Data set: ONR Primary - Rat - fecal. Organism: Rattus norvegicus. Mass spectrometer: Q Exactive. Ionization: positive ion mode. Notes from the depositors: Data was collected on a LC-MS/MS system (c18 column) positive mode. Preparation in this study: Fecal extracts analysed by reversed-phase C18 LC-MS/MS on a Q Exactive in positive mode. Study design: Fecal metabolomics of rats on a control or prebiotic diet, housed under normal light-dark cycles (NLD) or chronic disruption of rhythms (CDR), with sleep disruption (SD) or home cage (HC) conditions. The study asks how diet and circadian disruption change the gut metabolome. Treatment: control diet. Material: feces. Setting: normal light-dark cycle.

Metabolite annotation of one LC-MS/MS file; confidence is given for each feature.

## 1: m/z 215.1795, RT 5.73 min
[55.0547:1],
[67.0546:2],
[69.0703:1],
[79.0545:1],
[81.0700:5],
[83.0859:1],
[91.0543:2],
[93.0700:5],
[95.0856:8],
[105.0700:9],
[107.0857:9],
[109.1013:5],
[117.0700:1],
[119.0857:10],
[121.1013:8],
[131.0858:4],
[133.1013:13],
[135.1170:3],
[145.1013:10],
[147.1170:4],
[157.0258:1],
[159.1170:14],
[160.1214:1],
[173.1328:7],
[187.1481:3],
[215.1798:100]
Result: Ion formula C16H23+; adduct and structure open.
Fragment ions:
  215.1798 C16H23+ precursor
  187.1481 C14H19+ (loss of C2H4)
  173.1328 C13H17+ (loss of C3H6)
  159.1170 C12H15+ (loss of C4H8)
  147.1170 C11H15+ (loss of C5H8)
  145.1013 C11H13+ (loss of C5H10)
  135.1170 C10H15+ (loss of C6H8)
  133.1013 C10H13+ (loss of C6H10)
  131.0858 C10H11+ (loss of C6H12)
  121.1013 C9H13+ (loss of C7H10)
  119.0857 C9H11+ (loss of C7H12)
  117.0700 C9H9+ (loss of C7H14)
  109.1013 C8H13+
  107.0857 C8H11+
  105.0700 C8H9+
  95.0856 C7H11+
  93.0700 C7H9+
  91.0543 C7H7+
  83.0859 C6H11+
  81.0700 C6H9+
  79.0545 C6H7+
  69.0703 C5H9+
  67.0546 C5H7+
  55.0547 C4H7+

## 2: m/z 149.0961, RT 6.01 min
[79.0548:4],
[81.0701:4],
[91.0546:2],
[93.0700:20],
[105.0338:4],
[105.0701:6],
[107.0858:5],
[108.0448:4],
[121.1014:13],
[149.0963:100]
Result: Ion formula C10H13O+; adduct and structure open.
Fragment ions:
  149.0963 C10H13O+ precursor
  121.1014 C9H13+ (loss of CO)
  107.0858 C8H11+ (loss of C2H2O)
  105.0701 C8H9+ (loss of C2H4O)
  105.0338 C7H5O+ (loss of C3H8)
  93.0700 C7H9+ (loss of C3H4O)
  91.0546 C7H7+ (loss of C3H6O)
  81.0701 C6H9+ (loss of C4H4O)
  79.0548 C6H7+ (loss of C4H6O)

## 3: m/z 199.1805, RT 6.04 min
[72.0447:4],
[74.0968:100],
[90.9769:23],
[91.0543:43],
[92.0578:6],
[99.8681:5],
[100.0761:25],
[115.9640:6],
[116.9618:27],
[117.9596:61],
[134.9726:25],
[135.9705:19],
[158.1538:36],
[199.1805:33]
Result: Ion formula C11H23N2O+; adduct and structure open. Likely class: Organic carbonic acids and derivatives.
Fragment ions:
  199.1805 C11H23N2O+ precursor
  158.1538 C9H20NO+ (loss of C2H3N)
  100.0761 C5H10NO+ (loss of C6H13N)
  91.0543 C7H7+
  74.0968 C4H12N+
  72.0447 C3H6NO+

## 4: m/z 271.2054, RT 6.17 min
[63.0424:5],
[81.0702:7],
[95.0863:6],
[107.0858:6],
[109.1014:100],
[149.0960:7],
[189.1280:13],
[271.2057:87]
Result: Ion formula C19H27O+; adduct and structure open.
Fragment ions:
  271.2057 C19H27O+ precursor
  189.1280 C13H17O+ (loss of C6H10)
  149.0960 C10H13O+
  109.1014 C8H13+
  107.0858 C8H11+
  95.0863 C7H11+
  81.0702 C6H9+

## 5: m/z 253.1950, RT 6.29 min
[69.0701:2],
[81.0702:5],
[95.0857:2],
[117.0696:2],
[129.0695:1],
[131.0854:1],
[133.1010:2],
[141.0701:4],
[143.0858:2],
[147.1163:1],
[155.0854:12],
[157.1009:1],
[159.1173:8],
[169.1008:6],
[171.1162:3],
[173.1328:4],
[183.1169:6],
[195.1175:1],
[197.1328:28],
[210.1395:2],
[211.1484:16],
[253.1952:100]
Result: Ion formula C19H25+; adduct and structure open. Possibly formed in the source.
Fragment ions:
  253.1952 C19H25+ precursor
  211.1484 C16H19+ (loss of C3H6)
  197.1328 C15H17+ (loss of C4H8)
  195.1175 C15H15+ (loss of C4H10)
  183.1169 C14H15+ (loss of C5H10)
  173.1328 C13H17+ (loss of C6H8)
  171.1162 C13H15+ (loss of C6H10)
  169.1008 C13H13+ (loss of C6H12)
  159.1173 C12H15+ (loss of C7H10)
  157.1009 C12H13+ (loss of C7H12)
  155.0854 C12H11+ (loss of C7H14)
  147.1163 C11H15+
  143.0858 C11H11+
  141.0701 C11H9+
  133.1010 C10H13+
  131.0854 C10H11+
  129.0695 C10H9+
  117.0696 C9H9+
  95.0857 C7H11+
  81.0702 C6H9+
  69.0701 C5H9+

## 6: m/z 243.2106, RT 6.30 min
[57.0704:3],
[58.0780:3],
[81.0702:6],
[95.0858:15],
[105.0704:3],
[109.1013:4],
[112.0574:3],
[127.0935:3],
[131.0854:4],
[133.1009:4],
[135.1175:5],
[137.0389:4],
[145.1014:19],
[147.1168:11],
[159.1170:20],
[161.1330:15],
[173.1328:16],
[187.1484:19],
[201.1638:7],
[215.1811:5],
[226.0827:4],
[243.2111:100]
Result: Ion formula C18H27+; adduct and structure open.
Fragment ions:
  243.2111 C18H27+ precursor
  201.1638 C15H21+ (loss of C3H6)
  187.1484 C14H19+ (loss of C4H8)
  173.1328 C13H17+ (loss of C5H10)
  161.1330 C12H17+ (loss of C6H10)
  159.1170 C12H15+ (loss of C6H12)
  147.1168 C11H15+ (loss of C7H12)
  145.1014 C11H13+ (loss of C7H14)
  135.1175 C10H15+
  133.1009 C10H13+
  131.0854 C10H11+
  109.1013 C8H13+
  105.0704 C8H9+
  95.0858 C7H11+
  81.0702 C6H9+
  57.0704 C4H9+
Possible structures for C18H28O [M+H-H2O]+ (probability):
  4% CCC=CCC=CCC=CC=CC(O)CC=CCC (in silico)
  3% CCC=CCC=CC=CC(O)CC=CCC=CCC (in silico)
  3% CCC=CCC=CCC=CCC=CC=CC(O)CC (in silico)
  90% other

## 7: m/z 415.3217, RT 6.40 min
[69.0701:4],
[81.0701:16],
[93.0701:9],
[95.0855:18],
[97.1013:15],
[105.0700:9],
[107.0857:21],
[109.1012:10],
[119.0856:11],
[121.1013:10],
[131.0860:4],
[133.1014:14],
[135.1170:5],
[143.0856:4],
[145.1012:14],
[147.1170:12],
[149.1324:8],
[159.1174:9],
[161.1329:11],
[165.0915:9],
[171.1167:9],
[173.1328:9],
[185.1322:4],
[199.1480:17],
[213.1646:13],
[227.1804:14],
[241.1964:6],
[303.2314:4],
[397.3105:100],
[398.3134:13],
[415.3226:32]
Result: Ion formula C27H43O3+; adduct and structure open. Likely class: Steroids and steroid derivatives.
Fragment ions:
  415.3226 C27H43O3+ precursor
  397.3105 C27H41O2+ (loss of H2O)
  303.2314 C20H31O2+
  241.1964 C18H25+
  227.1804 C17H23+
  213.1646 C16H21+
  199.1480 C15H19+
  185.1322 C14H17+
  173.1328 C13H17+
  171.1167 C13H15+
  165.0915 C10H13O2+
  161.1329 C12H17+
  159.1174 C12H15+
  149.1324 C11H17+
  147.1170 C11H15+
  145.1012 C11H13+
  143.0856 C11H11+
  135.1170 C10H15+
  133.1014 C10H13+
  131.0860 C10H11+
  121.1013 C9H13+
  119.0856 C9H11+
  109.1012 C8H13+
  107.0857 C8H11+
  105.0700 C8H9+
  97.1013 C7H13+
  95.0855 C7H11+
  93.0701 C7H9+
  81.0701 C6H9+
  69.0701 C5H9+

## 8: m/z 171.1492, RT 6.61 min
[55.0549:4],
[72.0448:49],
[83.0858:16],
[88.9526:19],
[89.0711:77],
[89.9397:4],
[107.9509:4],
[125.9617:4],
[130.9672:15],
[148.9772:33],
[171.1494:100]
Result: Ion formula C9H19N2O+; adduct and structure open.
Fragment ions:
  171.1494 C9H19N2O+ precursor
  89.0711 C3H9N2O+ (loss of C6H10)
  83.0858 C6H11+ (loss of C3H8N2O)
  72.0448 C3H6NO+ (loss of C6H13N)
  55.0549 C4H7+
Possible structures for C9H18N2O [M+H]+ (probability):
  38% 3-Cyclohexyl-1,1-dimethylurea, CN(C)C(=O)NC1CCCCC1
  62% other

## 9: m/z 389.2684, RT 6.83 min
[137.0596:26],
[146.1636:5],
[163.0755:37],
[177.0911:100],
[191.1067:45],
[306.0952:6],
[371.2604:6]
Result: Ion formula C24H37O4+; adduct and structure open.
Fragment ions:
  191.1067 C12H15O2+
  177.0911 C11H13O2+
  163.0755 C10H11O2+
  137.0596 C8H9O2+

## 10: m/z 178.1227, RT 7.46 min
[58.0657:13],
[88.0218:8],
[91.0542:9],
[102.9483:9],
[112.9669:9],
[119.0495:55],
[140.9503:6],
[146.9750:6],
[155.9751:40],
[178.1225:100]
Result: Ion formula C11H16NO+; adduct and structure open.
Fragment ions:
  178.1225 C11H16NO+ precursor
  119.0495 C8H7O+ (loss of C3H9N)
  91.0542 C7H7+ (loss of C4H9NO)
  58.0657 C3H8N+
Possible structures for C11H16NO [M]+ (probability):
  23% trimethyl(phenacyl)azanium, C[N+](C)(C)CC(=O)c1ccccc1
  18% (3-formylphenyl)methyl-trimethylazanium, C[N+](C)(C)Cc1cccc(C=O)c1
  17% (2-formylphenyl)methyl-trimethylazanium, C[N+](C)(C)Cc1ccccc1C=O
  4% (4-formylphenyl)methyl-trimethylazanium, C[N+](C)(C)Cc1ccc(C=O)cc1
  38% other

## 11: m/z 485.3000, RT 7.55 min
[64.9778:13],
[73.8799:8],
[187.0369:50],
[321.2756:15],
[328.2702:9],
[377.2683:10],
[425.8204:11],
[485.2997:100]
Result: No confident match or formula.

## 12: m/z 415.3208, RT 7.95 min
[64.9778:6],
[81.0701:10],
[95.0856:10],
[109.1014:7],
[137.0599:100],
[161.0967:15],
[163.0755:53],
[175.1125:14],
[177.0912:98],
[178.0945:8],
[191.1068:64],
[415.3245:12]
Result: Ion formula C27H43O3+; adduct and structure open. Likely class: Prenol lipids.
Fragment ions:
  415.3245 C27H43O3+ precursor
  191.1068 C12H15O2+
  177.0912 C11H13O2+
  175.1125 C12H15O+
  163.0755 C10H11O2+
  161.0967 C11H13O+
  137.0599 C8H9O2+
  109.1014 C8H13+
  95.0856 C7H11+
  81.0701 C6H9+

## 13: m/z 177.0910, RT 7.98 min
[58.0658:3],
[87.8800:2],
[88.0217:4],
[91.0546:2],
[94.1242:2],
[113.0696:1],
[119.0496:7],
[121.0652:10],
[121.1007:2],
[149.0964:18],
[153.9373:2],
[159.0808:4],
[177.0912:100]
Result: Ion formula C11H13O2+; adduct and structure open.
Fragment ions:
  177.0912 C11H13O2+ precursor
  159.0808 C11H11O+ (loss of H2O)
  149.0964 C10H13O+ (loss of CO)
  121.1007 C9H13+ (loss of C2O2)
  121.0652 C8H9O+ (loss of C3H4O)
  119.0496 C8H7O+ (loss of C3H6O)
  91.0546 C7H7+ (loss of C4H6O2)

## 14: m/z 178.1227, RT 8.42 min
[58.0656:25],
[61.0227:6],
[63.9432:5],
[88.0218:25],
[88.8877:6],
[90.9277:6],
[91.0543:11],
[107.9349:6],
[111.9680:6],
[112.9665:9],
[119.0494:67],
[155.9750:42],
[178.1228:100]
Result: Ion formula C11H16NO+; adduct and structure open.
Fragment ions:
  178.1228 C11H16NO+ precursor
  119.0494 C8H7O+ (loss of C3H9N)
  91.0543 C7H7+ (loss of C4H9NO)
  58.0656 C3H8N+
Possible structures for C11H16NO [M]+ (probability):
  23% trimethyl(phenacyl)azanium, C[N+](C)(C)CC(=O)c1ccccc1
  18% (3-formylphenyl)methyl-trimethylazanium, C[N+](C)(C)Cc1cccc(C=O)c1
  17% (2-formylphenyl)methyl-trimethylazanium, C[N+](C)(C)Cc1ccccc1C=O
  4% (4-formylphenyl)methyl-trimethylazanium, C[N+](C)(C)Cc1ccc(C=O)cc1
  38% other

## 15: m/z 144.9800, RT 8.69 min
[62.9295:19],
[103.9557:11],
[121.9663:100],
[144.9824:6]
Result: Not annotated.

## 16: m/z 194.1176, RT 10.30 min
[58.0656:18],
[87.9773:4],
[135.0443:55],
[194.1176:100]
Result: Likely formula C11H15NO2 ([M+H]+, ion C11H16NO2+).
Fragment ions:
  194.1176 C11H16NO2+ precursor
  135.0443 C8H7O2+ (loss of C3H9N)
  58.0656 C3H8N+
Possible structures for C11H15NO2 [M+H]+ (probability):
  12% 1,3-Benzodioxolylbutanamine, CCC(N)Cc1ccc2c(c1)OCO2
  6% CNC(C)Cc1cccc(C(=O)O)c1 (in silico)
  6% 3-[[ethyl(methyl)amino]methyl]benzoic acid, CCN(C)Cc1cccc(C(=O)O)c1
  76% other

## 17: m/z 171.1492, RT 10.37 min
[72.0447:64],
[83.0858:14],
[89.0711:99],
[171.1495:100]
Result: Likely formula C9H18N2O ([M+H]+, ion C9H19N2O+).
Fragment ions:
  171.1495 C9H19N2O+ precursor
  89.0711 C3H9N2O+ (loss of C6H10)
  83.0858 C6H11+ (loss of C3H8N2O)
  72.0447 C3H6NO+ (loss of C6H13N)
Possible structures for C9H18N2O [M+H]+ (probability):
  28% 3-Cyclohexyl-1,1-dimethylurea, CN(C)C(=O)NC1CCCCC1
  72% other

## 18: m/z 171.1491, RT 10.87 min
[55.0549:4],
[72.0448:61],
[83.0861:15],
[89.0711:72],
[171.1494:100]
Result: Likely formula C9H18N2O ([M+H]+, ion C9H19N2O+).
Fragment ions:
  171.1494 C9H19N2O+ precursor
  89.0711 C3H9N2O+ (loss of C6H10)
  83.0861 C6H11+ (loss of C3H8N2O)
  72.0448 C3H6NO+ (loss of C6H13N)
  55.0549 C4H7+
Possible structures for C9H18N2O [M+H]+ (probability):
  28% 3-Cyclohexyl-1,1-dimethylurea, CN(C)C(=O)NC1CCCCC1
  72% other

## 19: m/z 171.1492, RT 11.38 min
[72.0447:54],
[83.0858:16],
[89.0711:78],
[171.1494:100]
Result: Likely formula C9H18N2O ([M+H]+, ion C9H19N2O+).
Fragment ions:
  171.1494 C9H19N2O+ precursor
  89.0711 C3H9N2O+ (loss of C6H10)
  83.0858 C6H11+ (loss of C3H8N2O)
  72.0447 C3H6NO+ (loss of C6H13N)
Possible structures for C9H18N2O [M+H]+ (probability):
  28% 3-Cyclohexyl-1,1-dimethylurea, CN(C)C(=O)NC1CCCCC1
  72% other
